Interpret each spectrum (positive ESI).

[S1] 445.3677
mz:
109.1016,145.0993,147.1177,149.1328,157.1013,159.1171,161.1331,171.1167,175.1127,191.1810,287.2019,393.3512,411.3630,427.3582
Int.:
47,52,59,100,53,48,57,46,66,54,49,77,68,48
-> The ion is C29H49O3+. Retention 8.3 min.
Peaks: 427.3582 C29H47O2+ (H2O lost); 171.1167 C13H15+; 161.1331 C12H17+; 159.1171 C12H15+; 157.1013 C12H13+; 149.1328 C11H17+; 109.1016 C8H13+

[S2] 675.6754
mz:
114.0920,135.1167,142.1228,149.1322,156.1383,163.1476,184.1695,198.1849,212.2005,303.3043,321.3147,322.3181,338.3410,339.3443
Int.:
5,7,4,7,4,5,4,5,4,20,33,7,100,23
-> The ion is C44H87N2O2+. Retention 8.4 min.
Peaks: 338.3410 C22H44NO+; 321.3147 C22H41O+; 303.3043 C22H39+; 212.2005 C13H26NO+; 198.1849 C12H24NO+; 184.1695 C11H22NO+; 163.1476 C12H19+; 156.1383 C9H18NO+; 149.1322 C11H17+; 142.1228 C8H16NO+; 135.1167 C10H15+; 114.0920 C6H12NO+

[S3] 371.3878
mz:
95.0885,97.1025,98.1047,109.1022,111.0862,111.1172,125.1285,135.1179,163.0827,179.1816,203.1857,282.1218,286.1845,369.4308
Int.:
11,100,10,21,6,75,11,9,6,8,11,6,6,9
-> No annotation. Retention 8.6 min.

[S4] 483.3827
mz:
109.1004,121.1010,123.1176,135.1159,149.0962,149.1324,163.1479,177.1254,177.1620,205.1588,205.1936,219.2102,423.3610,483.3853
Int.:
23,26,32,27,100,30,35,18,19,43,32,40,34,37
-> Ion C32H51O3+, likely [M+H]+ of C32H50O3; structure open. Retention 8.9 min.
Peaks: 483.3853 C32H51O3+ (precursor); 423.3610 C30H47O+ (C2H4O2 lost); 219.2102 C16H27+; 205.1588 C14H21O+; 163.1479 C12H19+; 149.1324 C11H17+; 149.0962 C10H13O+; 135.1159 C10H15+; 123.1176 C9H15+; 121.1010 C9H13+; 109.1004 C8H13+

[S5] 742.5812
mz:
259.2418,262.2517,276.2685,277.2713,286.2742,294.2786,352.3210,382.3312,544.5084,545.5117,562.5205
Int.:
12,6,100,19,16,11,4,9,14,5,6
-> Lipid HexCer 36:2;O3 (C42H79NO9, [M+H]+); chains and positions are not fixed. Retention 9.0 min.
Peaks: 562.5205 C36H68NO3+; 544.5084 C36H66NO2+; 382.3312 C23H44NO3+; 352.3210 C22H42NO2+; 294.2786 C19H36NO+; 286.2742 C17H36NO2+; 276.2685 C19H34N+; 262.2517 C18H32N+; 259.2418 C19H31+

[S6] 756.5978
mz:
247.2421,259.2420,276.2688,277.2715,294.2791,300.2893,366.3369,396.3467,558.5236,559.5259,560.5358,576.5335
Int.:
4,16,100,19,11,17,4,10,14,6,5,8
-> Ion C43H82NO9+, likely [M+H]+ of C43H81NO9; structure open. Likely class: Sphingolipids. Retention 9.3 min.
Peaks: 576.5335 C37H70NO3+; 558.5236 C37H68NO2+; 396.3467 C24H46NO3+; 366.3369 C23H44NO2+; 300.2893 C18H38NO2+; 294.2791 C19H36NO+; 276.2688 C19H34N+; 259.2420 C19H31+; 247.2421 C18H31+

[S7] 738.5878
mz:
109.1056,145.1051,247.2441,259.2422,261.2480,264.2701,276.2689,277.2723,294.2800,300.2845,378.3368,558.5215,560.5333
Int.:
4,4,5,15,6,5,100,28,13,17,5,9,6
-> The ion is C43H80NO8+. Retention 9.3 min.
Peaks: 378.3368 C24H44NO2+; 294.2800 C19H36NO+; 276.2689 C19H34N+; 259.2422 C19H31+

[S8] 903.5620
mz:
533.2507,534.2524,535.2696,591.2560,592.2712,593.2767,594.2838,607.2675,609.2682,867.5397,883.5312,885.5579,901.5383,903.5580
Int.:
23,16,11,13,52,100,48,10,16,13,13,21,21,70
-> Ion C55H75N4O7+, likely [M+H]+ of C55H74N4O7; structure open. Retention 9.4 min.
Peaks: 903.5580 C55H75N4O7+ (precursor); 867.5397 C55H71N4O5+ (2 H2O lost); 609.2682 C35H37N4O6+; 607.2675 C38H39O7+; 594.2838 C37H40NO6+; 593.2767 C35H37N4O5+; 592.2712 C37H38NO6+; 534.2524 C34H34N2O4+•; 533.2507 C32H37O7+

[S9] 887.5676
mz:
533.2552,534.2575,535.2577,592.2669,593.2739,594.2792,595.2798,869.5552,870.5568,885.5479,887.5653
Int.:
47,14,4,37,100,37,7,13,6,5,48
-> Ion C55H75N4O6+, likely [M+H]+ of C55H74N4O6; structure open. Retention 10.1 min.
Peaks: 887.5653 C55H75N4O6+ (precursor); 869.5552 C55H73N4O5+ (H2O lost); 593.2739 C35H37N4O5+; 592.2669 C37H38NO6+; 533.2552 C33H33N4O3+

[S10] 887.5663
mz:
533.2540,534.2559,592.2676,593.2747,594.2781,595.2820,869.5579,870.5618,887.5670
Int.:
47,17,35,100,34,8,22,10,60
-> Ion C55H75N4O6+, likely [M+H]+ of C55H74N4O6; structure open. Retention 10.1 min.
Peaks: 887.5670 C55H75N4O6+ (precursor); 869.5579 C55H73N4O5+ (H2O lost); 593.2747 C35H37N4O5+; 592.2676 C37H38NO6+; 533.2540 C33H33N4O3+

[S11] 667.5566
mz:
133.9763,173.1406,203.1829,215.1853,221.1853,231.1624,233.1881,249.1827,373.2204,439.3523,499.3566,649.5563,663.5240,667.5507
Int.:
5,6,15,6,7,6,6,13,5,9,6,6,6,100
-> Unknown. Retention 10.4 min.

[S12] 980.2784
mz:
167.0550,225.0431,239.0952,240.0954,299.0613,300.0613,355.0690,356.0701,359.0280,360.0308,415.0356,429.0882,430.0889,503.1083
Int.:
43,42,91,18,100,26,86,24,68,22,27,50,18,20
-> Not annotated. Retention 12.1 min.

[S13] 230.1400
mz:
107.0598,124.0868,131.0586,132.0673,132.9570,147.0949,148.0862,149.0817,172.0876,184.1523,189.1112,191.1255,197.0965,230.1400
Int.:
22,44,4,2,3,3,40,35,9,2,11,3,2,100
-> The ion is C12H16N5+. Retention 12.3 min.
Peaks: 230.1400 C12H16N5+ (precursor); 172.0876 C10H10N3+ (C2H6N2 lost); 149.0817 C7H9N4+ (C5H7N lost); 148.0862 C8H10N3+ (C4H6N2 lost); 124.0868 C6H10N3+; 107.0598 C6H7N2+

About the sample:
Species: Atta texana
Acquired on: maXis
Sample: method: C18 reversed phase LC, maXis Q-TOF, ESI positive; material: fungus garden; setting: fungus garden layer B; extract: dichloromethane-methanol (2:1)
Title: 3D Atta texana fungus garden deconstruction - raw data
Keywords: Atta texana, Fungus-growing Atta texana
MassIVE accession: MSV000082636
